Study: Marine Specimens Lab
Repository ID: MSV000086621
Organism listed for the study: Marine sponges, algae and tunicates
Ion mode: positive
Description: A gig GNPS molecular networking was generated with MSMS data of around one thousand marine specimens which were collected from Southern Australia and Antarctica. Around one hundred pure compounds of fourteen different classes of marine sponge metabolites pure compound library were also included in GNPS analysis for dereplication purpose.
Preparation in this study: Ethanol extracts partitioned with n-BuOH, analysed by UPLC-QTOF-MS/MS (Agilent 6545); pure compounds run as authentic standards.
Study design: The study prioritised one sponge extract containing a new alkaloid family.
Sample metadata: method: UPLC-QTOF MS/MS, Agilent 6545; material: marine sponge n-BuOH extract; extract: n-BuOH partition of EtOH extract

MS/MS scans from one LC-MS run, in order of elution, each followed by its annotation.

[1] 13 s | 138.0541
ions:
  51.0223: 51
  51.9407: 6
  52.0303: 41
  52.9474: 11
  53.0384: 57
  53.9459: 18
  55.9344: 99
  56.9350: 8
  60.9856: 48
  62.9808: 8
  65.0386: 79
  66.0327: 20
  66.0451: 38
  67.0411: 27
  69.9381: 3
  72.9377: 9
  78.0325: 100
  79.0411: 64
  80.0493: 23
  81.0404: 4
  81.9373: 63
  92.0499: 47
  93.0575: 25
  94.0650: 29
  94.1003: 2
Composition C7H8NO2+; not identified further. Class: Pyridines and derivatives. Confidence 1.00.
Peaks:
  51.0223: C4H3+ loss of C3H5NO2
  53.0384: C4H5+ loss of C3H3NO2
  65.0386: C5H5+ loss of C2H3NO2
  66.0327: C4H4N+ loss of C3H4O2
  78.0325: C5H4N+ loss of C2H4O2
  80.0493: C5H6N+ loss of C2H2O2
  92.0499: C6H6N+ loss of CH2O2
  94.0650: C6H8N+ loss of CO2

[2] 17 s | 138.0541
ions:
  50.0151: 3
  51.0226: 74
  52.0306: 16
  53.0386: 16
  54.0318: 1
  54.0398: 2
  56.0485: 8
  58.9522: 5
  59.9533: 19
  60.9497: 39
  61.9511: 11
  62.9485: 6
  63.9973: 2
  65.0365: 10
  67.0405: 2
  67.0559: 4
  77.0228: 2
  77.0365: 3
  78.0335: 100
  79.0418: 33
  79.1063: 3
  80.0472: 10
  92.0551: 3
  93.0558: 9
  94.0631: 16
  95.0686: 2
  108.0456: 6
Composition C7H8NO2+; not identified further. Class: Pyridines and derivatives. Confidence 1.00.
Peaks:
  51.0226: C4H3+ loss of C3H5NO2
  53.0386: C4H5+ loss of C3H3NO2
  56.0485: C3H6N+ loss of C4H2O2
  78.0335: C5H4N+ loss of C2H4O2
  108.0456: C6H6NO+ loss of CH2O

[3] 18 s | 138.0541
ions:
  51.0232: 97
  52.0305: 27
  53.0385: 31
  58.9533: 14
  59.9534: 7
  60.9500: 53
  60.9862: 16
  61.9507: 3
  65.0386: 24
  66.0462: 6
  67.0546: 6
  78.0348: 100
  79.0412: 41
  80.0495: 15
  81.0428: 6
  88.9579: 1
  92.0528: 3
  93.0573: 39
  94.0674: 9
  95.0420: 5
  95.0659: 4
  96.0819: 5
Composition C7H8NO2+; not identified further. Class: Pyridines and derivatives. Confidence 1.00.
Peaks:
  51.0232: C4H3+ loss of C3H5NO2
  53.0385: C4H5+ loss of C3H3NO2
  65.0386: C5H5+ loss of C2H3NO2
  67.0546: C5H7+ loss of C2HNO2
  78.0348: C5H4N+ loss of C2H4O2
  80.0495: C5H6N+ loss of C2H2O2

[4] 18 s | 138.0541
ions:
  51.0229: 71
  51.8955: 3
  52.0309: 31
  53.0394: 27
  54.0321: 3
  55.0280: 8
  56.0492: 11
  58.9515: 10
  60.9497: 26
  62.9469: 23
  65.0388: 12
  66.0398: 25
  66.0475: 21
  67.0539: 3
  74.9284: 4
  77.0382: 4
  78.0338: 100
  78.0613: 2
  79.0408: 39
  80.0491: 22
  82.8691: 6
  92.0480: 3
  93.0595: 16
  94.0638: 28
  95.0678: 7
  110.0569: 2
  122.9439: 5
Composition C7H8NO2+; not identified further. Class: Pyridines and derivatives. Confidence 1.00.
Peaks:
  51.0229: C4H3+ loss of C3H5NO2
  53.0394: C4H5+ loss of C3H3NO2
  56.0492: C3H6N+ loss of C4H2O2
  65.0388: C5H5+ loss of C2H3NO2
  78.0338: C5H4N+ loss of C2H4O2
  80.0491: C5H6N+ loss of C2H2O2
  94.0638: C6H8N+ loss of CO2

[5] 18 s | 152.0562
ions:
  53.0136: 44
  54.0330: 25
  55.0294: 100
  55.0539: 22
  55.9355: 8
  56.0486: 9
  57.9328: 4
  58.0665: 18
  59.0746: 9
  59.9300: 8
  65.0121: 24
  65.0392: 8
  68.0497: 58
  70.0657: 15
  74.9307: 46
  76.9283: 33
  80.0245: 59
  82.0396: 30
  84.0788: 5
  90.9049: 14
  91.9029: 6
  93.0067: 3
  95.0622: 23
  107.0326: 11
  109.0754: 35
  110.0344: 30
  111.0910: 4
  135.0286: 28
Composition C5H6N5O+; not identified further. Class: Imidazopyrimidines. Confidence 1.00.
Peaks:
  53.0136: C2HN2+ loss of C3H5N3O
  54.0330: C3H4N+ loss of C2H2N4O
  55.0294: C2H3N2+ loss of C3H3N3O
  56.0486: C3H6N+ loss of C2N4O
  65.0121: C3HN2+ loss of C2H5N3O
  80.0245: C3H2N3+ loss of C2H4N2O
  82.0396: C3H4N3+ loss of C2H2N2O
  110.0344: C4H4N3O+ loss of CH2N2
  135.0286: C5H3N4O+ loss of NH3

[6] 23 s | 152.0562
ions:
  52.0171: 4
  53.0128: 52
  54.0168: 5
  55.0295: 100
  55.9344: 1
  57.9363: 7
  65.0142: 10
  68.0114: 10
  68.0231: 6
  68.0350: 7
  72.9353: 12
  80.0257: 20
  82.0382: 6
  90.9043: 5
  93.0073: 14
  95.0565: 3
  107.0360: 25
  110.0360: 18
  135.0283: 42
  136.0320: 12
Composition C5H6N5O+; not identified further. Class: Imidazopyrimidines. Confidence 1.00.
Peaks:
  52.0171: C3H2N+ loss of C2H4N4O
  53.0128: C2HN2+ loss of C3H5N3O
  55.0295: C2H3N2+ loss of C3H3N3O
  65.0142: C3HN2+ loss of C2H5N3O
  93.0073: C4HN2O+ loss of CH5N3
  107.0360: C4H3N4+ loss of CH3NO
  110.0360: C4H4N3O+ loss of CH2N2

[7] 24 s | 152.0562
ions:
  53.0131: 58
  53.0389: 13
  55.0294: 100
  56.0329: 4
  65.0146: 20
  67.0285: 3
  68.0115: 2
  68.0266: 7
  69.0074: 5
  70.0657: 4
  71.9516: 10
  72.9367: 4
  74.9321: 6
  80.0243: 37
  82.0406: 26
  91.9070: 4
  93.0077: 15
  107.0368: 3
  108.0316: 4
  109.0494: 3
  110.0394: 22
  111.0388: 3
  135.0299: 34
[M+H]+, C5H5N5O, Nc1nc(=O)c2[nH]cnc2[nH]1, guanine [level 2] Isomers are not excluded. Belongs to Organoheterocyclic compounds > Imidazopyrimidines.
Peaks:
  53.0131: C2HN2+ loss of C3H5N3O
  55.0294: C2H3N2+ loss of C3H3N3O
  65.0146: C3HN2+ loss of C2H5N3O
  80.0243: C3H2N3+ loss of C2H4N2O
  82.0406: C3H4N3+ loss of C2H2N2O
  93.0077: C4HN2O+ loss of CH5N3
  135.0299: C5H3N4O+ loss of NH3

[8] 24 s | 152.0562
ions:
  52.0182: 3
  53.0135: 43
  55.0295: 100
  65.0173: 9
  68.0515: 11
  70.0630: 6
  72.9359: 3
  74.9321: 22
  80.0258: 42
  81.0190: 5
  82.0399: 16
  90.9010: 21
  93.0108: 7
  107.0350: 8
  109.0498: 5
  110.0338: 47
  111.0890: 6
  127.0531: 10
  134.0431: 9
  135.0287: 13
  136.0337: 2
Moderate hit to guanine, Nc1nc(=O)c2[nH]cnc2[nH]1; C5H5N5O as [M+H]+. The formula is firmer than the structure. Class: Imidazopyrimidines.
Peaks:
  53.0135: C2HN2+ loss of C3H5N3O
  55.0295: C2H3N2+ loss of C3H3N3O
  82.0399: C3H4N3+ loss of C2H2N2O
  110.0338: C4H4N3O+ loss of CH2N2
  135.0287: C5H3N4O+ loss of NH3

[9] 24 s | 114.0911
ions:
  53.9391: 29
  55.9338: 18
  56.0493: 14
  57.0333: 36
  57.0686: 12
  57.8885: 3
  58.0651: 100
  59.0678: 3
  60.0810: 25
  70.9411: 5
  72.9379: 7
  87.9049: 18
C6H12NO+; most likely C6H11NO as [M+H]+. No structure assigned. Confidence 0.97.
Peaks:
  56.0493: C3H6N+ loss of C3H6O
  57.0333: C3H5O+ loss of C3H7N
  57.0686: C4H9+ loss of C2H3NO
  58.0651: C3H8N+ loss of C3H4O
  60.0810: C3H10N+ loss of C3H2O

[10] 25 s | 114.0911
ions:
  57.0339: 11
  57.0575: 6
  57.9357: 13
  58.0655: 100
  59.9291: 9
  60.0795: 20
C6H12NO+; most likely C6H11NO as [M+H]+. No structure assigned. Confidence 0.94.
Peaks:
  57.0339: C3H5O+ loss of C3H7N
  58.0655: C3H8N+ loss of C3H4O
  60.0795: C3H10N+ loss of C3H2O

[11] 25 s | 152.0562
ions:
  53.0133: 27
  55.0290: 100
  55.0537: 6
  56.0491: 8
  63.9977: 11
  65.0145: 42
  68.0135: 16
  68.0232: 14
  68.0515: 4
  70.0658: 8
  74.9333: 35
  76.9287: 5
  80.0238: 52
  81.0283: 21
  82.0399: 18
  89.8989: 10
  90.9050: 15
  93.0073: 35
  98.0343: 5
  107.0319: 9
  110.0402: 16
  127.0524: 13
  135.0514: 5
Composition C5H6N5O+; not identified further. Confidence 1.00.
Peaks:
  53.0133: C2HN2+ loss of C3H5N3O
  55.0290: C2H3N2+ loss of C3H3N3O
  56.0491: C3H6N+ loss of C2N4O
  65.0145: C3HN2+ loss of C2H5N3O
  68.0135: C3H2NO+ loss of C2H4N4
  80.0238: C3H2N3+ loss of C2H4N2O
  82.0399: C3H4N3+ loss of C2H2N2O
  93.0073: C4HN2O+ loss of CH5N3
  98.0343: C3H4N3O+ loss of C2H2N2

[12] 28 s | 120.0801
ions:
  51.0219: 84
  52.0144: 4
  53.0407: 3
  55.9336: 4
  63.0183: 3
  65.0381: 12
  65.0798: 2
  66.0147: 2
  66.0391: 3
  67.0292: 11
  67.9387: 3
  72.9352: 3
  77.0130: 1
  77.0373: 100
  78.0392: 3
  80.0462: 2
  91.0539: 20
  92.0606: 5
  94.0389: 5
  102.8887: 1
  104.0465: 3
Composition C8H10N+; not identified further. Class: Benzene and substituted derivatives. Confidence 1.00.
Peaks:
  51.0219: C4H3+ loss of C4H7N
  65.0381: C5H5+ loss of C3H5N
  77.0373: C6H5+ loss of C2H5N
  91.0539: C7H7+ loss of CH3N

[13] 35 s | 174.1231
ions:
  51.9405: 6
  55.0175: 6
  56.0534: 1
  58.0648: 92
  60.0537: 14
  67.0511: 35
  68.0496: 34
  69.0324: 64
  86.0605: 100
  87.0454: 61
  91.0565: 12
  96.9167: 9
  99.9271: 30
C7H16N3O2+; most likely C7H15N3O2 as [M+H]+. No structure assigned. Confidence 0.92.
Peaks:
  55.0175: C3H3O+ loss of C4H13N3O
  58.0648: C3H8N+ loss of C4H8N2O2
  68.0496: C4H6N+ loss of C3H10N2O2
  69.0324: C4H5O+ loss of C3H11N3O
  86.0605: C4H8NO+ loss of C3H8N2O
  87.0454: C4H7O2+ loss of C3H9N3

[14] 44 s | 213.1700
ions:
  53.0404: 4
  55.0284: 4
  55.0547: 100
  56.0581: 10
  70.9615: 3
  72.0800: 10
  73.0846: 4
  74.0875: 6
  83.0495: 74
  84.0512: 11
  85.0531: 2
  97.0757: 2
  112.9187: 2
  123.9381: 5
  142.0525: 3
C10H21N4O+; most likely C10H20N4O as [M+H]+. No structure assigned. Confidence 0.98.
Peaks:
  55.0284: C2H3N2+ loss of C8H18N2O
  55.0547: C4H7+ loss of C6H14N4O
  72.0800: C4H10N+ loss of C6H11N3O
  83.0495: C5H7O+ loss of C5H14N4
Structure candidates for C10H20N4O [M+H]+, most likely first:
  13% CC(C)=CC(=O)NCCCCNC(=N)N (in silico)
  9% CC=C(C)C(=O)NCCCCNC(=N)N (in silico)
  78% something else

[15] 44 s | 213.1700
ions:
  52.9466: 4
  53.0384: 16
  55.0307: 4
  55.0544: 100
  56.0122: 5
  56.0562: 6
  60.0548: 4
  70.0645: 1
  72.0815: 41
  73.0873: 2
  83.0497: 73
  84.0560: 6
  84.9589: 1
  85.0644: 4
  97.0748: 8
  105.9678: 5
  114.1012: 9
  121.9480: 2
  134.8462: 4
C10H21N4O+; most likely C10H20N4O as [M+H]+. No structure assigned. Confidence 0.97.
Peaks:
  53.0384: C4H5+ loss of C6H16N4O
  55.0544: C4H7+ loss of C6H14N4O
  56.0122: C2H2NO+ loss of C8H19N3
  72.0815: C4H10N+ loss of C6H11N3O
  83.0497: C5H7O+ loss of C5H14N4
  84.0560: C3H6N3+ loss of C7H15NO
  97.0748: C5H9N2+ loss of C5H12N2O
  114.1012: C5H12N3+ loss of C5H9NO
Structure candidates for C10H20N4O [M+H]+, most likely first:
  13% CC(C)=CC(=O)NCCCCNC(=N)N (in silico)
  9% CC=C(C)C(=O)NCCCCNC(=N)N (in silico)
  78% something else

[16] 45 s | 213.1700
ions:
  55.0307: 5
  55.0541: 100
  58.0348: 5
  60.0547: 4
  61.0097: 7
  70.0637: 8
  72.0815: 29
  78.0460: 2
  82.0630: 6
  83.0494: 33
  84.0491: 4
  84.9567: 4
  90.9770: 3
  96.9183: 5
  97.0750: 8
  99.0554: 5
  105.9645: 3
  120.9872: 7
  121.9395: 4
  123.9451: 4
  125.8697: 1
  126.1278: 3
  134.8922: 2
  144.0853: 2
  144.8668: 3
C10H21N4O+; most likely C10H20N4O as [M+H]+. No structure assigned. Confidence 0.95.
Peaks:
  55.0541: C4H7+ loss of C6H14N4O
  70.0637: C4H8N+ loss of C6H13N3O
  72.0815: C4H10N+ loss of C6H11N3O
  83.0494: C5H7O+ loss of C5H14N4
  97.0750: C5H9N2+ loss of C5H12N2O
  99.0554: C4H7N2O+ loss of C6H14N2
Structure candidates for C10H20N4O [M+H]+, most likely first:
  13% CC(C)=CC(=O)NCCCCNC(=N)N (in silico)
  9% CC=C(C)C(=O)NCCCCNC(=N)N (in silico)
  78% something else

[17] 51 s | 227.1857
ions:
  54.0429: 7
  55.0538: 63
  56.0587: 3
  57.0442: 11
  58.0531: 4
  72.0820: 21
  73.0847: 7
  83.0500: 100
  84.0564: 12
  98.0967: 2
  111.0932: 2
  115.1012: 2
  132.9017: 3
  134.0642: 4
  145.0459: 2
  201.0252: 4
C11H23N4O+; most likely C11H22N4O as [M+H]+. No structure assigned. Confidence 0.95.
Peaks:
  55.0538: C4H7+ loss of C7H16N4O
  57.0442: C2H5N2+ loss of C9H18N2O
  72.0820: C4H10N+ loss of C7H13N3O
  83.0500: C5H7O+ loss of C6H16N4
  84.0564: C3H6N3+ loss of C8H17NO

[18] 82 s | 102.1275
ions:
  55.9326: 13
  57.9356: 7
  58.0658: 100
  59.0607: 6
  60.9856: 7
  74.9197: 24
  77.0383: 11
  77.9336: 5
C6H16N+; most likely C6H15N as [M+H]+. No structure assigned. Class: Organonitrogen compounds. Confidence 0.95.
Peaks:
  58.0658: C3H8N+ loss of C3H8
Structure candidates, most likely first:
  38% Triethylamine, CCN(CC)CC as [M+H]+
  4% trimethyl(propyl)azanium, CCC[N+](C)(C)C as [M]+
  58% something else

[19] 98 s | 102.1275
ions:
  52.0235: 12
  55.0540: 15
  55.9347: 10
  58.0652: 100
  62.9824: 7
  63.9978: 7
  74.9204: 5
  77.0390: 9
C6H16N+; most likely C6H15N as [M+H]+. No structure assigned. Class: Organonitrogen compounds. Confidence 0.99.
Peaks:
  55.0540: C4H7+ loss of C2H9N
  58.0652: C3H8N+ loss of C3H8
Structure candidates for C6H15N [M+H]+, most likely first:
  43% 1,3-Dimethylbutylamine, CC(C)CC(C)N
  12% Triethylamine, CCN(CC)CC
  7% Dipropylamine, CCCNCCC
  7% N,N-dimethylbutylamine, CCCCN(C)C
  4% hexylamine, CCCCCCN
  27% something else

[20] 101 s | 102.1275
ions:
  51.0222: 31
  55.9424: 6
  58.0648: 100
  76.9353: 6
C6H16N+; most likely C6H15N as [M+H]+. No structure assigned. Class: Organonitrogen compounds. Confidence 0.95.
Peaks:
  58.0648: C3H8N+ loss of C3H8
Structure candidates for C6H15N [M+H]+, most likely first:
  38% Triethylamine, CCN(CC)CC
  10% Dipropylamine, CCCNCCC
  10% 1,3-Dimethylbutylamine, CC(C)CC(C)N
  7% N,N-dimethylbutylamine, CCCCN(C)C
  35% something else

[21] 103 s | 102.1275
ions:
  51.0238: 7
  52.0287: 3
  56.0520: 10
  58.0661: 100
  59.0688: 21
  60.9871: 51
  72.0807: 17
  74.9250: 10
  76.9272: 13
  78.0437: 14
C6H16N+; most likely C6H15N as [M+H]+. No structure assigned. Class: Organonitrogen compounds. Confidence 0.99.
Peaks:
  58.0661: C3H8N+ loss of C3H8
  72.0807: C4H10N+ loss of C2H6
Structure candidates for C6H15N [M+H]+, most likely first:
  44% Triethylamine, CCN(CC)CC
  12% methanidyl(pentan-2-yl)azanium, [CH2-][NH2+]C(C)CCC
  9% N,N-dimethylbutylamine, CCCCN(C)C
  35% something else

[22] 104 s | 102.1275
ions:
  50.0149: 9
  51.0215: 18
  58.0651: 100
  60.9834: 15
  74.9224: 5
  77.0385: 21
C6H16N+; most likely C6H15N as [M+H]+. No structure assigned. Class: Organonitrogen compounds. Confidence 0.91.
Peaks:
  58.0651: C3H8N+ loss of C3H8
Structure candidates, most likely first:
  40% Triethylamine, CCN(CC)CC as [M+H]+
  22% trimethyl(propyl)azanium, CCC[N+](C)(C)C as [M]+
  5% N,N-dimethylbutylamine, CCCCN(C)C as [M+H]+
  4% diethyl(dimethyl)azanium, CC[N+](C)(C)CC as [M]+
  29% something else
